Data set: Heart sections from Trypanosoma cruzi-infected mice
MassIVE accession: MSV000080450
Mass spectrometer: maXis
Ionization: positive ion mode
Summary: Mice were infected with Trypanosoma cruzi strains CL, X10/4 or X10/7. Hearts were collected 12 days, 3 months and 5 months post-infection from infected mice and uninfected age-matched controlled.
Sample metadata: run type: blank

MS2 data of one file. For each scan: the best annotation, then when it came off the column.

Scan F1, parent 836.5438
79.054 : 31 = C6H7+; 81.034 : 13 = C5H5O+; 81.069 : 34 = C6H9+; 83.087 : 14 = C6H11+; 86.095 : 26 = C5H12N+; 88.038 : 9; 91.054 : 46 = C7H7+; 93.070 : 24 = C7H9+; 95.047 : 8; 95.085 : 37 = C7H11+;
97.102 : 8 = C7H13+; 98.985 : 19 = H4O4P+; 105.070 : 29 = C8H9+; 107.084 : 8 = C8H11+; 109.100 : 20 = C8H13+; 117.069 : 13 = C9H9+; 119.082 : 7; 125.001 : 17 = C2H6O4P+; 129.072 : 9; 130.078 : 9;
131.087 : 16 = C10H11+; 135.117 : 7 = C10H15+; 143.087 : 8 = C11H11+; 145.103 : 13; 146.981 : 11; 155.010 : 8 = C3H8O5P+; 157.101 : 8 = C12H13+; 159.116 : 10 = C12H15+; 184.073 : 60 = C5H15NO4P+; 341.301 : 19;
342.312 : 8; 575.503 : 10 = C37H67O4+; 651.534 : 100; 652.539 : 45; 653.549 : 25 = C43H73O4+; 836.542 : 9 = precursor
Scan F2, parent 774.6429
81.069 : 3; 86.096 : 19 = C5H12N+; 95.085 : 2; 125.000 : 14 = C2H6O4P+; 184.074 : 100; 185.077 : 4; 385.275 : 2
Scan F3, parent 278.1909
79.054 : 9 = C6H7+; 84.081 : 15 = C5H10N+; 91.054 : 100 = C7H7+; 92.058 : 8; 103.053 : 9 = C8H7+; 105.045 : 16; 105.070 : 86 = C8H9+; 115.055 : 24 = C9H7+; 117.069 : 74 = C9H9+; 124.085 : 5;
128.062 : 9; 129.070 : 25 = C10H9+; 130.073 : 6; 131.090 : 5; 141.071 : 15 = C11H9+; 153.069 : 7 = C12H9+; 154.078 : 6; 155.060 : 8; 155.086 : 20 = C12H11+; 178.080 : 39;
179.086 : 33 = C14H11+ (C6H13N lost); 190.079 : 13; 191.086 : 90 = C15H11+ (C5H13N lost); 192.092 : 28; 193.104 : 10; 202.076 : 9; 203.086 : 63; 204.093 : 40; 205.100 : 30 = C16H13+ (C4H11N lost); 207.116 : 7 = C16H15+ (C4H9N lost);
215.086 : 8; 217.102 : 24; 218.109 : 51; 231.123 : 5; 233.134 : 50 = C18H17+ (C2H7N lost); 278.193 : 58 = precursor
Scan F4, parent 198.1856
74.937 : 9; 82.078 : 14; 85.031 : 11; 86.060 : 100 = C4H8NO+; 91.958 : 11; 114.091 : 30 = C6H12NO+ (C6H12 lost); 120.985 : 10; 121.953 : 11; 128.109 : 6 = C7H14NO+ (C5H10 lost); 129.957 : 5;
130.990 : 8; 131.975 : 9; 135.946 : 7; 160.989 : 4; 198.187 : 60 = precursor
Scan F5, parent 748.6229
81.071 : 4 = C6H9+; 83.085 : 2; 86.097 : 30 = C5H12N+; 95.085 : 2; 125.000 : 18 = C2H6O4P+; 184.074 : 100 = C5H15NO4P+; 185.079 : 8; 604.545 : 3; 605.557 : 6 = C36H78O4P+; 606.557 : 3;
748.631 : 3
Scan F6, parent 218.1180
77.041 : 2; 91.051 : 2; 94.968 : 2; 117.072 : 2; 120.083 : 3; 132.081 : 5 = C9H10N+ (C4H6O2 lost); 133.053 : 6; 134.059 : 6 = C8H8NO+ (C5H8O lost); 134.097 : 3 = C9H12N+ (C4H4O2 lost); 135.059 : 3;
141.069 : 2; 143.070 : 2; 144.080 : 6 = C10H10N+ (C3H6O2 lost); 146.060 : 3 = C9H8NO+ (C4H8O lost); 147.066 : 5; 153.938 : 2; 160.077 : 11 = C10H10NO+ (C3H6O lost); 161.094 : 2; 162.092 : 78 = C10H12NO+ (C3H4O lost); 163.099 : 6;
171.107 : 2; 172.114 : 13 = C12H14N+ (CH2O2 lost); 174.092 : 3; 184.108 : 2; 185.110 : 2; 188.073 : 6; 188.109 : 24; 189.118 : 14; 190.087 : 19 = C11H12NO2+ (C2H4 lost); 190.123 : 15 = C12H16NO+ (CO lost);
191.088 : 4; 200.105 : 2; 204.066 : 2; 212.110 : 3; 216.103 : 13; 218.118 : 100 = precursor
Scan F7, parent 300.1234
156.081 : 4 = C11H10N+; 168.078 : 4; 184.112 : 64 = C13H14N+; 185.114 : 9; 196.113 : 5 = C14H14N+; 212.108 : 44 = C14H14NO+ (C3H4O3 lost); 213.111 : 5; 268.096 : 100 = C16H14NO3+ (CH4O lost); 269.102 : 19; 270.107 : 3;
286.107 : 11 = C16H16NO4+ (CH2 lost)
Scan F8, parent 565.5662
81.070 : 5 = C6H9+; 85.028 : 2; 85.103 : 8; 97.063 : 3; 107.086 : 3; 109.096 : 3; 133.101 : 2; 139.111 : 2; 214.024 : 3; 215.982 : 3;
237.148 : 2; 251.242 : 4; 265.277 : 3; 269.099 : 3; 280.250 : 3; 281.290 : 11; 282.281 : 87 = C18H36NO+; 283.284 : 19; 299.306 : 8 = C18H39N2O+; 302.303 : 4 = C18H40NO2+;
308.270 : 3; 309.332 : 21; 310.209 : 3; 310.244 : 4; 310.311 : 100 = C20H40NO+; 311.318 : 24; 327.335 : 11 = C20H43N2O+; 328.347 : 3; 342.171 : 3; 369.001 : 3;
425.331 : 3; 476.352 : 4; 521.157 : 2; 562.330 : 7; 563.329 : 3; 565.568 : 14 = precursor

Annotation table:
F1 (836.5438): C46H79NO10P+; most likely C46H78NO10P as [M+H]+. No structure assigned. Class: Glycerophospholipids. Eluted at 8.7 min.
F2 (774.6429): C44H89NO7P+; most likely C44H88NO7P as [M+H]+. No structure assigned. Class: Glycerophospholipids. Estimated probability 0.97. Eluted at 5.6 min.
F3 (278.1909): The ion is C20H24N+. Class: Dibenzocycloheptenes. Eluted at 2.6 min.
F4 (198.1856): C12H24NO+; most likely C12H23NO as [M+H]+. No structure assigned. Eluted at 2.9 min.
Ranked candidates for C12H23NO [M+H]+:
N-Octyl-2-pyrrolidone, CCCCCCCCN1CCCC1=O 0.13
not listed 0.87
F5 (748.6229): ether phosphatidylcholine; PC O-34:0; C42H86NO7P; [M+H]+. Eluted at 5.1 min.
F6 (218.1180): C13H16NO2+; most likely C13H15NO2 as [M+H]+. No structure assigned. Eluted at 2.8 min.
Ranked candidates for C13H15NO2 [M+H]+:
O=Cc1cc2c3c(c1O)CCCN3CCC2 0.49
O=CC1CCN2CCCc3c(O)ccc1c32 0.05
O=CC1(O)CCN2CCCc3cccc1c32 0.03
not listed 0.43
F7 (300.1234): C17H18NO4+; most likely C17H17NO4 as [M+H]+. No structure assigned. Class: Coumarins and derivatives. Estimated probability 0.96. Eluted at 2.7 min.
Ranked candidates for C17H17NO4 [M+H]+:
COC(=O)c1cc2cc3c4c(c2oc1=O)CCCN4CCC3 (in silico) 0.20
not listed 0.80
F8 (565.5662): C36H73N2O2+; most likely C36H72N2O2 as [M+H]+. No structure assigned. Class: Fatty Acyls. Estimated probability 0.96. Eluted at 6.7 min.
Ranked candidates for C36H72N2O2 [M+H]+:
N-[2-(hexadecanoylamino)ethyl]octadecanamide, CCCCCCCCCCCCCCCCCC(=O)NCCNC(=O)CCCCCCCCCCCCCCC 0.59
not listed 0.41
